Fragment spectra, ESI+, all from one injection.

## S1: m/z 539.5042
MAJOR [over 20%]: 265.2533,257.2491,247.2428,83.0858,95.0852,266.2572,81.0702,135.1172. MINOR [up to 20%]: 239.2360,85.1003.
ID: Composition C34H67O4+; not identified further. RT 9.7 min.
Peak assignments: 265.2533 C18H33O+ | 257.2491 C16H33O2+ | 247.2428 C18H31+ | 239.2360 C16H31O+ | 135.1172 C10H15+ | 95.0852 C7H11+ | 85.1003 C6H13+ | 83.0858 C6H11+ | 81.0702 C6H9+

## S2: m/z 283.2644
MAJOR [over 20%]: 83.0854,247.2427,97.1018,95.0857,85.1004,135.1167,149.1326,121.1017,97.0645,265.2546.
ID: Composition C18H35O2+; not identified further. RT 7.3 min.
Peak assignments: 265.2546 C18H33O+ (H2O lost) | 247.2427 C18H31+ (2 H2O lost) | 149.1326 C11H17+ (C7H18O2 lost) | 135.1167 C10H15+ (C8H20O2 lost) | 121.1017 C9H13+ (C9H22O2 lost) | 97.1018 C7H13+ (C11H22O2 lost) | 97.0645 C6H9O+ (C12H26O lost) | 95.0857 C7H11+ (C11H24O2 lost) | 85.1004 C6H13+ (C12H22O2 lost) | 83.0854 C6H11+

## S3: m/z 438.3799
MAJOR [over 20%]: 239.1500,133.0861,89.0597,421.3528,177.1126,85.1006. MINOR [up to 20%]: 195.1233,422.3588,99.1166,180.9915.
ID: Likely formula C23H48O6 ([M+NH4]+, ion C23H52NO6+). RT 6.2 min.
Peak assignments: 421.3528 C23H49O6+ (NH3 lost) | 239.1500 C10H23O6+ (C13H29N lost) | 195.1233 C8H19O5+ | 99.1166 C7H15+ | 85.1006 C6H13+
Ranked candidates for C23H48O6 [M+NH4]+: 2-[2-[2-[2-(2-tridecoxyethoxy)ethoxy]ethoxy]ethoxy]ethanol, CCCCCCCCCCCCCOCCOCCOCCOCCOCCO: 0.30 | not listed: 0.70

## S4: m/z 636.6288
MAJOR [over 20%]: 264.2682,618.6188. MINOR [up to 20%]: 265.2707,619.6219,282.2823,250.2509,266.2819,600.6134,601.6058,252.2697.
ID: Head-group and chain ions give ceramide: Cer 18:1;O2/23:0, C41H81NO3, [M+H]+. RT 9.6 min.
Peak assignments: 618.6188 C41H80NO2+ (H2O lost) | 264.2682 C18H34N+ | 252.2697 C17H34N+

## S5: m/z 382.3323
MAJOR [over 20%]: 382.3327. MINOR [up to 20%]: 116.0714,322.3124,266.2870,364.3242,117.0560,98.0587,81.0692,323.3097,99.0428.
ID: Composition C23H44NO3+; not identified further. RT 6.6 min.
Peak assignments: 382.3327 C23H44NO3+ (precursor) | 322.3124 C21H40NO+ (C2H4O2 lost) | 116.0714 C5H10NO2+ | 81.0692 C6H9+

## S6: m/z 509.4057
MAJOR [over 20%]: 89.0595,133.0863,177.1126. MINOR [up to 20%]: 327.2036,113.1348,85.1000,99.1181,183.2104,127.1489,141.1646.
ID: Likely formula C27H56O8 ([M+H]+, ion C27H57O8+). RT 6.2 min.
Peak assignments: 327.2036 C14H31O8+ (C13H26 lost) | 183.2104 C13H27+ | 141.1646 C10H21+ | 127.1489 C9H19+ | 99.1181 C7H15+ | 85.1000 C6H13+
Ranked candidates for C27H56O8 [M+H]+: CCCCCCCCCCCCCOCCOCCOCCOCCOCCOCCOCCO: 0.13 | CC(C)CCCCCCCCCCOCCOCCOCCOCCOCCOCCOCCO: 0.09 | not listed: 0.78

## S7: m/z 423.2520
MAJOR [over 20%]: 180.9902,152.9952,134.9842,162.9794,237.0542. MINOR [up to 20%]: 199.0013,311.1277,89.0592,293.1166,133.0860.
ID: Likely formula C20H39O7P ([M+H]+, ion C20H40O7P+). RT 6.2 min.
Peak assignments: 311.1277 C12H24O7P+ (C8H16 lost) | 293.1166 C12H22O6P+ (C8H18O lost) | 237.0542 C8H14O6P+ (C12H26O lost) | 180.9902 C4H6O6P+ | 162.9794 C4H4O5P+ | 152.9952 C3H6O5P+ | 134.9842 C3H4O4P+ | 133.0860 C6H13O3+ | 89.0592 C4H9O2+
Ranked candidates for C20H39O7P [M+H]+: dibutyl 2-dibutoxyphosphorylbutanedioate, CCCCOC(=O)CC(C(=O)OCCCC)P(=O)(OCCCC)OCCCC: 0.34 | (1,4-dioctoxy-1,4-dioxobutan-2-yl)phosphonic acid, CCCCCCCCOC(=O)CC(C(=O)OCCCCCCCC)P(=O)(O)O: 0.07 | not listed: 0.59

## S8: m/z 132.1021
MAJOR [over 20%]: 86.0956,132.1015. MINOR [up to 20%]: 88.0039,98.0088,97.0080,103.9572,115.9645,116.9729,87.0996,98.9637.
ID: Likely formula C6H13NO2 ([M+H]+, ion C6H14NO2+). RT 8.7 min.
Peak assignments: 132.1015 C6H14NO2+ (precursor) | 86.0956 C5H12N+ (CH2O2 lost)
Ranked candidates for C6H13NO2 [M+H]+: Leucine, CC(C)CC(N)C(=O)O: 0.13 | Isoleucine, CCC(C)C(N)C(=O)O: 0.06 | Norleucine, CCCCC(N)C(=O)O: 0.04 | not listed: 0.77

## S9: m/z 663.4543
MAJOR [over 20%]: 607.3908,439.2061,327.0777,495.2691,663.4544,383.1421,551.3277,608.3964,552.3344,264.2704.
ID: Formula C42H63O4P, ion [M+H]+. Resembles Tris(2,4-di-tert-butylphenyl)phosphate (CC(C)(C)c1ccc(OP(=O)(Oc2ccc(C(C)(C)C)cc2C(C)(C)C)Oc2ccc(C(C)(C)C)cc2C(C)(C)C)c(C(C)(C)C)c1) but not peak for peak; possibly an isomer. RT 9.0 min.
Peak assignments: 663.4544 C42H64O4P+ (precursor) | 607.3908 C38H56O4P+ (C4H8 lost) | 552.3344 C34H49O4P+• | 551.3277 C34H48O4P+ (C8H16 lost) | 495.2691 C30H40O4P+ (C12H24 lost) | 439.2061 C26H32O4P+ | 383.1421 C22H24O4P+ | 327.0777 C18H16O4P+

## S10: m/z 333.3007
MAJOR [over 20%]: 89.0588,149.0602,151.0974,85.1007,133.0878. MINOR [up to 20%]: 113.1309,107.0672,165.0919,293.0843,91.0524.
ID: Likely formula C19H40O4 ([M+H]+, ion C19H41O4+). RT 6.2 min.
Peak assignments: 151.0974 C6H15O4+ (C13H26 lost) | 85.1007 C6H13+
Ranked candidates for C19H40O4 [M+H]+: 2-[2-(2-tridecoxyethoxy)ethoxy]ethanol, CCCCCCCCCCCCCOCCOCCOCCO: 0.44 | not listed: 0.56

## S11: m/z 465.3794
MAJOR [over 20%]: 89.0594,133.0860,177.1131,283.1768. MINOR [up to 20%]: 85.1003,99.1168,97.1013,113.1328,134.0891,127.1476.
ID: Likely formula C25H52O7 ([M+H]+, ion C25H53O7+). RT 6.1 min.
Peak assignments: 283.1768 C12H27O7+ (C13H26 lost) | 127.1476 C9H19+ | 113.1328 C8H17+ | 99.1168 C7H15+ | 97.1013 C7H13+ | 85.1003 C6H13+
Ranked candidates for C25H52O7 [M+H]+: CCCCCCCCCCCCCOCCOCCOCCOCCOCCOCCO: 0.30 | CC(C)CCCCCCCCCCOCCOCCOCCOCCOCCOCCO: 0.05 | not listed: 0.65

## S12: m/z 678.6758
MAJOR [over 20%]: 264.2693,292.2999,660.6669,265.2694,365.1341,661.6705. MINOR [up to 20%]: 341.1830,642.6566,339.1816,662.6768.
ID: Level 3: Cer 44:1;O2 | C44H87NO3 | [M+H]+. RT 9.6 min.
Peak assignments: 660.6669 C44H86NO2+ (H2O lost) | 642.6566 C44H84NO+ (2 H2O lost) | 292.2999 C20H38N+ | 264.2693 C18H34N+

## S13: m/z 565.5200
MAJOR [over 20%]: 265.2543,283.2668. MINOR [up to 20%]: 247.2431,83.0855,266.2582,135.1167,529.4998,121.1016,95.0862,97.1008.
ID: Composition C36H69O4+; not identified further. RT 9.7 min.
Peak assignments: 529.4998 C36H65O2+ (2 H2O lost) | 265.2543 C18H33O+ | 247.2431 C18H31+ | 135.1167 C10H15+ | 121.1016 C9H13+ | 97.1008 C7H13+ | 95.0862 C7H11+ | 83.0855 C6H11+

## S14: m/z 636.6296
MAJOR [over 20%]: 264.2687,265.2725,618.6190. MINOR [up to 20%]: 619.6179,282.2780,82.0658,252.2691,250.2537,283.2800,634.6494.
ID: ceramide; Cer 18:1;O2/23:0; C41H81NO3; [M+H]+. RT 9.6 min.
Peak assignments: 618.6190 C41H80NO2+ (H2O lost) | 282.2780 C18H36NO+ | 264.2687 C18H34N+ | 252.2691 C17H34N+ | 250.2537 C17H32N+ | 82.0658 C5H8N+

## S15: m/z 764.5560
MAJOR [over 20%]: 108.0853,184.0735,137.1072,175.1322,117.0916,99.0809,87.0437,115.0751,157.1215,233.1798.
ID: Lipid: PC O-36:6 (C44H78NO7P, [M+H]+). RT 8.4 min.
Peak assignments: 184.0735 C5H15NO4P+ | 175.1322 C9H19O3+ | 157.1215 C9H17O2+ | 117.0916 C6H13O2+ | 115.0751 C6H11O2+ | 99.0809 C6H11O+ | 87.0437 C4H7O2+

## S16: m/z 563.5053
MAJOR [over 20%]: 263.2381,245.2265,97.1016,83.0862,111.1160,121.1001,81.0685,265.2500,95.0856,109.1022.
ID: Composition C36H67O4+; not identified further. RT 8.5 min.
Peak assignments: 263.2381 C18H31O+ | 245.2265 C18H29+ | 121.1001 C9H13+ | 111.1160 C8H15+ | 109.1022 C8H13+ | 97.1016 C7H13+ | 95.0856 C7H11+ | 83.0862 C6H11+

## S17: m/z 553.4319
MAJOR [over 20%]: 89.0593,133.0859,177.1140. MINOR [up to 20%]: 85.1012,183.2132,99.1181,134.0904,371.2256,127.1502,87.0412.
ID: Likely formula C29H60O9 ([M+H]+, ion C29H61O9+). RT 6.1 min.
Peak assignments: 371.2256 C16H35O9+ (C13H26 lost) | 133.0859 C6H13O3+ | 99.1181 C7H15+ | 89.0593 C4H9O2+ | 85.1012 C6H13+
Ranked candidates for C29H60O9 [M+H]+: CCCCCCCCCCCCCOCCOCCOCCOCCOCCOCCOCCOCCO: 0.36 | CC(C)CCCCCCCCCCOCCOCCOCCOCCOCCOCCOCCOCCO: 0.05 | not listed: 0.59

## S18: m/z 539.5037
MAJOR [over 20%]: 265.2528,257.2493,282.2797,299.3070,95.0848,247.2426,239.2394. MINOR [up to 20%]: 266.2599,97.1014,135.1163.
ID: Composition C34H67O4+; not identified further. RT 9.7 min.
Peak assignments: 265.2528 C18H33O+ | 257.2493 C16H33O2+ | 247.2426 C18H31+ | 135.1163 C10H15+ | 97.1014 C7H13+ | 95.0848 C7H11+

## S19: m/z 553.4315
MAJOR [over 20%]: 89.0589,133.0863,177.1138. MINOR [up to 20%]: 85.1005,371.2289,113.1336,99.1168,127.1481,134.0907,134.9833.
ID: Likely formula C29H60O9 ([M+H]+, ion C29H61O9+). RT 6.2 min.
Peak assignments: 371.2289 C16H35O9+ (C13H26 lost) | 133.0863 C6H13O3+ | 127.1481 C9H19+ | 113.1336 C8H17+ | 99.1168 C7H15+ | 89.0589 C4H9O2+ | 85.1005 C6H13+
Ranked candidates for C29H60O9 [M+H]+: CCCCCCCCCCCCCOCCOCCOCCOCCOCCOCCOCCOCCO: 0.36 | CC(C)CCCCCCCCCCOCCOCCOCCOCCOCCOCCOCCOCCO: 0.05 | not listed: 0.59

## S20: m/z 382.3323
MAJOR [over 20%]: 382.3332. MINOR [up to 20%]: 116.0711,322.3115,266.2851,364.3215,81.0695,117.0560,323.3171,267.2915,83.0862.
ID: Composition C23H44NO3+; not identified further. RT 6.6 min.
Peak assignments: 382.3332 C23H44NO3+ (precursor) | 364.3215 C23H42NO2+ (H2O lost) | 322.3115 C21H40NO+ (C2H4O2 lost) | 266.2851 C18H36N+ (C5H8O3 lost) | 116.0711 C5H10NO2+ | 83.0862 C6H11+ | 81.0695 C6H9+

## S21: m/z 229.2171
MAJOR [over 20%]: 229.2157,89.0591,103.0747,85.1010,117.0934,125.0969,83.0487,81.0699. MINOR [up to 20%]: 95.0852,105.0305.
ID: Composition C14H29O2+; not identified further. Class: Fatty Acyls. RT 6.4 min.
Peak assignments: 229.2157 C14H29O2+ (precursor) | 125.0969 C8H13O+ (C6H16O lost) | 103.0747 C5H11O2+ (C9H18 lost) | 95.0852 C7H11+ (C7H18O2 lost) | 85.1010 C6H13+ (C8H16O2 lost) | 83.0487 C5H7O+ (C9H22O lost) | 81.0699 C6H9+ (C8H20O2 lost)
Ranked candidates for C14H28O2 [M+H]+: Ethyl dodecanoate, CCCCCCCCCCCC(=O)OCC: 0.24 | Dodecyl acetate, CCCCCCCCCCCCOC(C)=O: 0.06 | Myristic acid, CCCCCCCCCCCCCC(=O)O: 0.06 | not listed: 0.64

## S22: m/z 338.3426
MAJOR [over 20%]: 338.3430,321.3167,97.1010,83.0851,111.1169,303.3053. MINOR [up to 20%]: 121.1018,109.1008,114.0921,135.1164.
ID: Likely formula C22H43NO ([M+H]+, ion C22H44NO+). RT 8.1 min.
Peak assignments: 338.3430 C22H44NO+ (precursor) | 321.3167 C22H41O+ (NH3 lost) | 303.3053 C22H39+ (H2O + NH3 lost) | 135.1164 C10H15+ | 121.1018 C9H13+ | 114.0921 C6H12NO+ | 111.1169 C8H15+ | 109.1008 C8H13+ | 97.1010 C7H13+ | 83.0851 C6H11+

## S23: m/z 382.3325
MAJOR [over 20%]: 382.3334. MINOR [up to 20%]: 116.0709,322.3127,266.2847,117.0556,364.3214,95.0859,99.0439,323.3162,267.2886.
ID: Composition C23H44NO3+; not identified further. RT 6.6 min.
Peak assignments: 382.3334 C23H44NO3+ (precursor) | 364.3214 C23H42NO2+ (H2O lost) | 322.3127 C21H40NO+ (C2H4O2 lost) | 266.2847 C18H36N+ (C5H8O3 lost) | 117.0556 C5H9O3+ | 116.0709 C5H10NO2+ | 99.0439 C5H7O2+ | 95.0859 C7H11+

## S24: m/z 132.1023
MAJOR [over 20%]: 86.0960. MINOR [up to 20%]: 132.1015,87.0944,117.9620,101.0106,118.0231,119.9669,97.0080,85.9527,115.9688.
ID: Likely formula C6H13NO2 ([M+H]+, ion C6H14NO2+). RT 8.1 min.
Peak assignments: 132.1015 C6H14NO2+ (precursor) | 86.0960 C5H12N+ (CH2O2 lost)
Ranked candidates for C6H13NO2 [M+H]+: Leucine, CC(C)CC(N)C(=O)O: 0.34 | Isoleucine, CCC(C)C(N)C(=O)O: 0.04 | not listed: 0.62

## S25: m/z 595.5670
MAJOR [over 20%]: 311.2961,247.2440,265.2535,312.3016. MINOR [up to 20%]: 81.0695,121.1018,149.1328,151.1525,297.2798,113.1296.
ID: Composition C38H75O4+; not identified further. RT 8.6 min.
Peak assignments: 311.2961 C20H39O2+ | 297.2798 C19H37O2+ | 265.2535 C18H33O+ | 247.2440 C18H31+ | 149.1328 C11H17+ | 121.1018 C9H13+ | 81.0695 C6H9+

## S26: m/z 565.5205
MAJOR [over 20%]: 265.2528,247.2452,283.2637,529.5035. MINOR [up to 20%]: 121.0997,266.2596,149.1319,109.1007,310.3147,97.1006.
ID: Composition C36H69O4+; not identified further. RT 9.7 min.
Peak assignments: 283.2637 C18H35O2+ | 265.2528 C18H33O+ | 149.1319 C11H17+ | 109.1007 C8H13+ | 97.1006 C7H13+

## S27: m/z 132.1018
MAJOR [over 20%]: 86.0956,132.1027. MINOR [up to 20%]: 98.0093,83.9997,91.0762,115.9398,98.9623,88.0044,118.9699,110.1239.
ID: Likely formula C6H13NO2 ([M+H]+, ion C6H14NO2+). Class: Carboxylic acids and derivatives. RT 7.6 min.
Peak assignments: 132.1027 C6H14NO2+ (precursor) | 91.0762 C4H11O2+ (C2H3N lost) | 86.0956 C5H12N+ (CH2O2 lost)
Ranked candidates for C6H13NO2 [M+H]+: Leucine, CC(C)CC(N)C(=O)O: 0.16 | Isoleucine, CCC(C)C(N)C(=O)O: 0.04 | not listed: 0.80

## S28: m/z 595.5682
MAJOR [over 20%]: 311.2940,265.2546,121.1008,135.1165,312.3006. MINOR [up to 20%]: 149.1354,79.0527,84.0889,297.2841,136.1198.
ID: Composition C38H75O4+; not identified further. RT 8.6 min.
Peak assignments: 311.2940 C20H39O2+ | 265.2546 C18H33O+ | 135.1165 C10H15+ | 121.1008 C9H13+

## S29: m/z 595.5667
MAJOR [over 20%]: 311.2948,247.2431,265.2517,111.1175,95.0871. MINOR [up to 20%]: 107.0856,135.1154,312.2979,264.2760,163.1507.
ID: Composition C38H75O4+; not identified further. RT 8.7 min.
Peak assignments: 311.2948 C20H39O2+ | 265.2517 C18H33O+ | 247.2431 C18H31+ | 111.1175 C8H15+ | 107.0856 C8H11+

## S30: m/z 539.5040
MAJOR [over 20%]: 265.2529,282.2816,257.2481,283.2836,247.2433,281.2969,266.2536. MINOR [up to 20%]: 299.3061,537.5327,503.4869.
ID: Composition C34H67O4+; not identified further. RT 9.6 min.
Peak assignments: 265.2529 C18H33O+ | 257.2481 C16H33O2+ | 247.2433 C18H31+

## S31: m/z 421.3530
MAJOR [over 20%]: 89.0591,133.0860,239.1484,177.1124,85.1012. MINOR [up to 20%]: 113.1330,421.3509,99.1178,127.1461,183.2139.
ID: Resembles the [M+H]+ spectrum of Laureth-5 (CCCCCCCCCCCCOCCOCCOCCOCCOCCO, m/z 407.3367); the precursor differs by +CH2. 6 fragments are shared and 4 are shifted. Likely C23H48O6, observed as [M+H]+. The scaffold is a hypothesis. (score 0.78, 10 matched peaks). RT 6.1 min.
Peak assignments: 421.3509 C23H49O6+ (precursor) | 239.1484 C10H23O6+ (C13H26 lost) | 113.1330 C8H17+ | 99.1178 C7H15+ | 85.1012 C6H13+

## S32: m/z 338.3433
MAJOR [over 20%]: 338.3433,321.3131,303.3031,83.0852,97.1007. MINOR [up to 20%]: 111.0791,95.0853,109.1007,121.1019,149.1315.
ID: Likely formula C22H43NO ([M+H]+, ion C22H44NO+). RT 8.1 min.
Peak assignments: 338.3433 C22H44NO+ (precursor) | 321.3131 C22H41O+ (NH3 lost) | 303.3031 C22H39+ (H2O + NH3 lost) | 149.1315 C11H17+ (C11H27NO lost) | 121.1019 C9H13+ | 109.1007 C8H13+ | 97.1007 C7H13+ | 95.0853 C7H11+ | 83.0852 C6H11+

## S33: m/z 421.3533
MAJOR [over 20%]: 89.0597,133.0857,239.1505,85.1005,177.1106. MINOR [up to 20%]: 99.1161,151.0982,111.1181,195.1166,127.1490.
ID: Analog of Laureth-5 (CCCCCCCCCCCCOCCOCCOCCOCCOCCO); mass difference +14.0157, +CH2. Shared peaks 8, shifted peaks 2. So [M+H]+ of C23H48O6. Probably one more CH2 (methylated form or homolog); the site is not known. The scaffold is a hypothesis. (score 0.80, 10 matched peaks). RT 6.1 min.
Peak assignments: 239.1505 C10H23O6+ (C13H26 lost) | 127.1490 C9H19+ | 111.1181 C8H15+ | 99.1161 C7H15+ | 85.1005 C6H13+

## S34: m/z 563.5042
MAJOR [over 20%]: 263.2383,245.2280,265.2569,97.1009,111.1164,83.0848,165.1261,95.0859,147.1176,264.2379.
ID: Composition C36H67O4+; not identified further. RT 8.5 min.
Peak assignments: 263.2383 C18H31O+ | 245.2280 C18H29+ | 147.1176 C11H15+ | 111.1164 C8H15+ | 97.1009 C7H13+ | 95.0859 C7H11+ | 83.0848 C6H11+

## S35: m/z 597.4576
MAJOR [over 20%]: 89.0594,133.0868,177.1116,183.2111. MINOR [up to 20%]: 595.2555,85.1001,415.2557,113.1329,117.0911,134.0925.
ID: Likely formula C31H64O10 ([M+H]+, ion C31H65O10+). RT 6.3 min.
Peak assignments: 415.2557 C18H39O10+ (C13H26 lost) | 183.2111 C13H27+ | 177.1116 C8H17O4+ | 133.0868 C6H13O3+ | 117.0911 C6H13O2+ | 113.1329 C8H17+ | 89.0594 C4H9O2+ | 85.1001 C6H13+
Ranked candidates for C31H64O10 [M+H]+: CCCCCCCCCCCCCOCCOCCOCCOCCOCCOCCOCCOCCOCCO: 0.26 | CC(C)CCCCCCCCCCOCCOCCOCCOCCOCCOCCOCCOCCOCCO: 0.04 | CCCCCCCCCCC(C)COCCOCCOCCOCCOCCOCCOCCOCCOCCO: 0.03 | not listed: 0.67

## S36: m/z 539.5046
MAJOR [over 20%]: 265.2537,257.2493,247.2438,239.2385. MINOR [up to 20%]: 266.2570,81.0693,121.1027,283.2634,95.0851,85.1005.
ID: Composition C34H67O4+; not identified further. Class: Fatty Acyls. RT 9.7 min.
Peak assignments: 283.2634 C18H35O2+ | 265.2537 C18H33O+ | 257.2493 C16H33O2+ | 247.2438 C18H31+ | 239.2385 C16H31O+ | 95.0851 C7H11+ | 85.1005 C6H13+ | 81.0693 C6H9+

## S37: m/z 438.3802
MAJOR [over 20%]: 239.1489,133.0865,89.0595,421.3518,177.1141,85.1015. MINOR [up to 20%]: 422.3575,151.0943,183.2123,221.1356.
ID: Likely formula C23H48O6 ([M+NH4]+, ion C23H52NO6+). Class: Organooxygen compounds. RT 6.2 min.
Peak assignments: 421.3518 C23H49O6+ (NH3 lost) | 239.1489 C10H23O6+ (C13H29N lost) | 183.2123 C13H27+ | 85.1015 C6H13+
Ranked candidates for C23H48O6 [M+NH4]+: 2-[2-[2-[2-(2-tridecoxyethoxy)ethoxy]ethoxy]ethoxy]ethanol, CCCCCCCCCCCCCOCCOCCOCCOCCOCCO: 0.30 | not listed: 0.70

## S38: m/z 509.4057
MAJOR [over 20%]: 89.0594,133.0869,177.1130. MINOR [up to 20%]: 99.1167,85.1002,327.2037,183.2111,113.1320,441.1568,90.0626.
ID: Likely formula C27H56O8 ([M+H]+, ion C27H57O8+). Class: Organooxygen compounds. RT 6.2 min.
Peak assignments: 327.2037 C14H31O8+ (C13H26 lost) | 183.2111 C13H27+ | 113.1320 C8H17+ | 99.1167 C7H15+ | 85.1002 C6H13+
Ranked candidates for C27H56O8 [M+H]+: CCCCCCCCCCCCCOCCOCCOCCOCCOCCOCCOCCO: 0.13 | CC(C)CCCCCCCCCCOCCOCCOCCOCCOCCOCCOCCO: 0.09 | not listed: 0.78

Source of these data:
Source: Homo sapiens
Acquired on: maXis
Material: stool
Extract: ethanol extraction
Recent antibiotic use: <1 week
Clinical group: rotavirus vaccine responder
Dataset: CMI - UVA Fecal Metabolomics 10.11.2018
Tags: CMI, GNPS, Fecal, Metabolomics
